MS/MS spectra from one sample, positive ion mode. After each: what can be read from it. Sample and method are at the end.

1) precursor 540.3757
tall (> 50 %): 312.225 [C11H30N5O5+] | medium (15–50 %): 185.165 [C10H21N2O+]	213.161 [C11H21N2O2+]	229.153	397.314	425.293	425.314 [C22H41N4O4+]	456.288 | short (≤ 15 %): 86.099	116.066	173.118 [C9H17O3+]	210.089	284.122	294.156 [C13H20N5O3+]	318.174	396.086	396.148	397.331	504.286	522.228
ID: Likely formula C27H49N5O6 ([M+H]+, ion C27H50N5O6+). Confidence 0.96. Eluted at 14.1 min.

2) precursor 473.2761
tall (> 50 %): 245.128 [C14H17N2O2+]	473.276 [C25H37N4O5+ (precursor)] | medium (15–50 %): 70.067	120.081 [C8H10N+]	183.148	211.144 [C11H19N2O2+]	217.132	263.138 [C14H19N2O3+]	358.212 [C20H28N3O3+] | short (≤ 15 %): 86.097 [C5H12N+]	116.072 [C5H10NO2+]	229.153 [C11H21N2O3+]	289.152 [C11H21N4O5+]	326.215	330.224 [C24H28N+]	360.191 [C19H26N3O4+]	376.226
ID: Likely formula C25H36N4O5 ([M+H]+, ion C25H37N4O5+). Likely class: Polypeptides. Confidence 1.00. Eluted at 14.1 min.
Possible structures for C25H36N4O5 [M+H]+ (probability): 12% CC(C)CC(N)C(=O)N1CCCC1C(=O)NC(Cc1ccccc1)C(=O)N1CCCC1C(=O)O (in silico); 6% CCC(C)C(N)C(=O)N1CCCC1C(=O)NC(Cc1ccccc1)C(=O)N1CCCC1C(=O)O (in silico); 82% something else

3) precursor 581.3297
tall (> 50 %): 353.181 [C16H25N4O5+]	466.261 [C26H34N4O4+•] | medium (15–50 %): 240.094 [C5H14N5O6+]	325.184 | short (≤ 15 %): 84.047	86.097 [C5H12N+]	129.065	212.106 [C14H14NO+]	438.265
ID: Likely formula C27H44N6O8 ([M+H]+, ion C27H45N6O8+). Likely class: Polypeptides. Confidence 0.99. Eluted at 14.1 min.

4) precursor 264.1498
tall (> 50 %): 264.149 [C17H18N3+ (precursor)] | medium (15–50 %): 168.080 [C12H10N+]	236.119 [C15H14N3+] | short (≤ 15 %): 128.058	140.049 [C10H6N+]	142.069	154.064	155.070	166.067	167.072	179.059 [C12H7N2+]	180.078	182.085	193.075 [C13H9N2+]	195.091 [C13H11N2+]	196.099	206.085	219.090	220.088 [C14H10N3+]	221.094 [C14H11N3+•]	232.106	234.104 [C15H12N3+]	235.119	248.118 [C16H14N3+]	249.122
ID: Likely formula C17H17N3 ([M+H]+, ion C17H18N3+). Confidence 0.96. Eluted at 14.2 min.

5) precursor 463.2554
tall (> 50 %): 229.155 [C11H21N2O3+] | medium (15–50 %): 70.067	207.111 | short (≤ 15 %): 120.082 [C8H10N+]	144.081 [C10H10N+]	162.091 [C10H12NO+]	183.152	366.228 [C20H32NO5+]	366.246
ID: Likely formula C23H34N4O6 ([M+H]+, ion C23H35N4O6+). Confidence 0.98. Eluted at 13.5 min.
Possible structures for C23H34N4O6 [M+H]+ (probability): 6% CC(C)CC(NC(=O)C1CCCN1C(=O)C(Cc1ccccc1)NC(=O)C(N)CO)C(=O)O (in silico); 5% CCC(C)C(NC(=O)C1CCCN1C(=O)C(Cc1ccccc1)NC(=O)C(N)CO)C(=O)O (in silico); 89% something else

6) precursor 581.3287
tall (> 50 %): 353.182 [C16H25N4O5+]	466.268 [C22H36N5O6+] | medium (15–50 %): 86.098	240.096	438.274 | short (≤ 15 %): 129.067 [C5H9N2O2+]	195.076 [C9H11N2O3+]	199.180 [C11H23N2O+]	229.149	270.150 [C17H20NO2+]	325.188
ID: Likely formula C27H44N6O8 ([M+H]+, ion C27H45N6O8+). Confidence 0.98. Eluted at 13.9 min.

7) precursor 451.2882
tall (> 50 %): 338.206	451.288 [C21H40N4NaO5+ (precursor)] | medium (15–50 %): 225.120 | short (≤ 15 %): 154.084 [C6H13NNaO2+]	292.198 [C14H27N3NaO2+]
ID: Likely formula C21H40N4O5 ([M+Na]+, ion C21H40N4NaO5+). Confidence 0.99. Eluted at 13.8 min.

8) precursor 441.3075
tall (> 50 %): 185.165 [C10H21N2O+]	213.160 [C11H21N2O2+]	229.153 | medium (15–50 %): 70.066 [C4H8N+]	72.083	86.097 [C5H12N+]	116.070 [C5H10NO2+]	177.058 [C13H7N+•]	309.094	326.238 [C21H30N2O+•] | short (≤ 15 %): 145.024 [C4H5N2O4+]	145.036	169.137	177.048	183.146	226.081 [C9H12N3O4+]	253.232	258.152	263.062	293.098	307.134	326.255	328.226 [C21H30NO2+]	334.131	357.175	357.193	423.178	441.312 [C22H41N4O5+ (precursor)]
ID: Likely formula C22H40N4O5 ([M+H]+, ion C22H41N4O5+). Confidence 0.95. Eluted at 13.5 min.

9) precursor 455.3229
tall (> 50 %): 229.154 [C11H21N2O3+] | medium (15–50 %): 70.067 | short (≤ 15 %): 86.098	183.150 [C10H19N2O+]	199.179 [C11H23N2O+]	211.138	342.240 [C17H32N3O4+]	455.329
ID: Likely formula C23H42N4O5 ([M+H]+, ion C23H43N4O5+). Confidence 0.99. Eluted at 14.1 min.

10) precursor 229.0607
tall (> 50 %): 128.049 [C9H6N+]	155.059 [C10H7N2+]	183.054 | medium (15–50 %): 101.039 [C8H5+]	156.044 [C10H6NO+]	211.048 | short (≤ 15 %): 75.023	77.040	144.078	201.066 [C11H9N2O2+]
ID: Likely formula C12H8N2O3 ([M+H]+, ion C12H9N2O3+). Confidence 1.00. Eluted at 13.9 min.

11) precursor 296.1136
tall (> 50 %): 165.017 [C8H5O4+] | medium (15–50 %): 65.040	121.030	149.023 [C8H5O3+] | short (≤ 15 %): 86.097 [C5H12N+]	97.031	132.103 [C6H14NO2+]	147.040	170.094	176.033 [C9H6NO3+]	210.110	210.122	232.098 [C13H14NO3+]	236.105	296.113 [C14H18NO6+ (precursor)]
ID: Likely formula C14H17NO6 ([M+H]+, ion C14H18NO6+). Likely class: Carboxylic acids and derivatives. Confidence 0.95. Eluted at 13.7 min.

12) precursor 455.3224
tall (> 50 %): 227.174 [C12H23N2O2+]	229.154 [C11H21N2O3+] | medium (15–50 %): 70.068	86.098	199.181 [C11H23N2O+]	209.067 [C8H9N4O3+]	340.259 [C18H34N3O3+] | short (≤ 15 %): 116.069	120.079	140.072 [C7H10NO2+]	156.085	267.173	269.111	337.125	395.250
ID: Likely formula C23H42N4O5 ([M+H]+, ion C23H43N4O5+). Confidence 0.95. Eluted at 13.6 min.

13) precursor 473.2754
tall (> 50 %): 217.134 [C13H17N2O+]	245.130 [C14H17N2O2+]	358.215	473.277 [C25H37N4O5+ (precursor)] | medium (15–50 %): 70.067	120.081 [C8H10N+]	183.151 [C10H19N2O+]	211.142	229.155 [C11H21N2O3+]	263.141 [C14H19N2O3+] | short (≤ 15 %): 86.098	116.071 [C5H10NO2+]	289.148	326.218	330.219 [C19H28N3O2+]	360.191 [C19H26N3O4+]	376.225 [C20H30N3O4+]
ID: Likely formula C25H36N4O5 ([M+H]+, ion C25H37N4O5+). Confidence 1.00. Eluted at 14.2 min.
Possible structures for C25H36N4O5 [M+H]+ (probability): 12% CC(C)CC(N)C(=O)N1CCCC1C(=O)NC(Cc1ccccc1)C(=O)N1CCCC1C(=O)O (in silico); 6% CCC(C)C(N)C(=O)N1CCCC1C(=O)NC(Cc1ccccc1)C(=O)N1CCCC1C(=O)O (in silico); 82% something else

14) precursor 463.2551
tall (> 50 %): 229.155 [C11H21N2O3+] | medium (15–50 %): 70.067	207.112 [C11H15N2O2+] | short (≤ 15 %): 120.082 [C8H10N+]	144.083	162.091 [C10H12NO+]	235.114	366.232
ID: Likely formula C23H34N4O6 ([M+H]+, ion C23H35N4O6+). Confidence 0.97. Eluted at 13.5 min.
Possible structures for C23H34N4O6 [M+H]+ (probability): 6% CC(C)CC(NC(=O)C1CCCN1C(=O)C(Cc1ccccc1)NC(=O)C(N)CO)C(=O)O (in silico); 5% CCC(C)C(NC(=O)C1CCCN1C(=O)C(Cc1ccccc1)NC(=O)C(N)CO)C(=O)O (in silico); 89% something else

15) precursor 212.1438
tall (> 50 %): 167.072	168.081 [C12H10N+] | medium (15–50 %): 128.061 [C10H8+•]	154.064	156.080 [C11H10N+]	169.089 [C12H11N+•]	182.097 [C13H12N+] | short (≤ 15 %): 127.054 [C10H7+]	129.070 [C10H9+]	130.065 [C9H8N+]	139.055 [C11H7+]	140.053	143.075	155.073	157.087	166.065	170.097 [C12H12N+]	180.082	181.089	183.102	196.112 [C14H14N+]	197.121	212.143 [C15H18N+ (precursor)]
ID: Composition C15H18N+; not identified further. Confidence 1.00. Eluted at 14.2 min.

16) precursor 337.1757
tall (> 50 %): 72.083	120.082 [C8H10N+]	144.102 [C7H14NO2+] | medium (15–50 %): 166.086 [C9H12NO2+]	172.093 | short (≤ 15 %): 70.066 [C4H8N+]	103.058	131.045 [C4H7N2O3+]	192.143	264.146	277.132
ID: Likely formula C17H24N2O5 ([M+H]+, ion C17H25N2O5+). Confidence 0.97. Eluted at 13.6 min.
Possible structures for C17H24N2O5 [M+H]+ (probability): 22% CC(O)C(=O)NC(C(=O)NC(Cc1ccccc1)C(=O)O)C(C)C (in silico); 78% something else

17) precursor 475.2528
tall (> 50 %): 475.254 [C22H36N4NaO6+ (precursor)] | medium (15–50 %): 362.167 [C16H25N3NaO5+] | short (≤ 15 %): 231.070 [C5H12N4NaO5+]	249.084	263.139	316.154	316.167	344.158 [C16H23N3NaO4+]	429.246 [C21H34N4NaO4+]
ID: Likely formula C22H36N4O6 ([M+Na]+, ion C22H36N4NaO6+). Confidence 0.96. Eluted at 13.8 min.

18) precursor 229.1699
tall (> 50 %): 144.081 [C10H10N+]	168.081	212.144 [C15H18N+] | medium (15–50 %): 128.058	130.065 [C9H8N+]	143.073 [C10H9N+•]	154.064	156.081 [C11H10N+]	157.089 [C11H11N+•]	167.074	169.088 [C12H11N+•]	170.096 [C12H12N+]	182.096	200.144 [C14H18N+] | short (≤ 15 %): 115.055 [C9H7+]	117.069 [C9H9+]	127.055 [C10H7+]	129.069 [C10H9+]	142.065 [C10H8N+]	155.073 [C11H9N+•]	158.097 [C11H12N+]	166.067	181.091	183.105	196.113	197.119
ID: Likely formula C15H20N2 ([M+H]+, ion C15H21N2+). Confidence 0.99. Eluted at 14.2 min.

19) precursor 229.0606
tall (> 50 %): 128.049 [C9H6N+]	155.061 [C10H7N2+]	183.055 [C11H7N2O+] | medium (15–50 %): 101.039 [C8H5+]	156.044 [C10H6NO+]	211.051 [C12H7N2O2+] | short (≤ 15 %): 77.039 [C6H5+]	144.083	200.143	201.063
ID: Likely formula C12H8N2O3 ([M+H]+, ion C12H9N2O3+). Confidence 1.00. Eluted at 13.9 min.

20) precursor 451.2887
tall (> 50 %): 338.204 [C15H29N3NaO4+]	451.288 [C21H40N4NaO5+ (precursor)] | medium (15–50 %): 225.122 | short (≤ 15 %): 154.084 [C6H13NNaO2+]	164.065	292.201	320.193 [C15H27N3NaO3+]
ID: Likely formula C21H40N4O5 ([M+Na]+, ion C21H40N4NaO5+). Confidence 0.98. Eluted at 13.7 min.

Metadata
Source given for the study: vinegar
Instrument: Agilent 5977B,  TripleTOF5600
Material: commercial vinegar
Title: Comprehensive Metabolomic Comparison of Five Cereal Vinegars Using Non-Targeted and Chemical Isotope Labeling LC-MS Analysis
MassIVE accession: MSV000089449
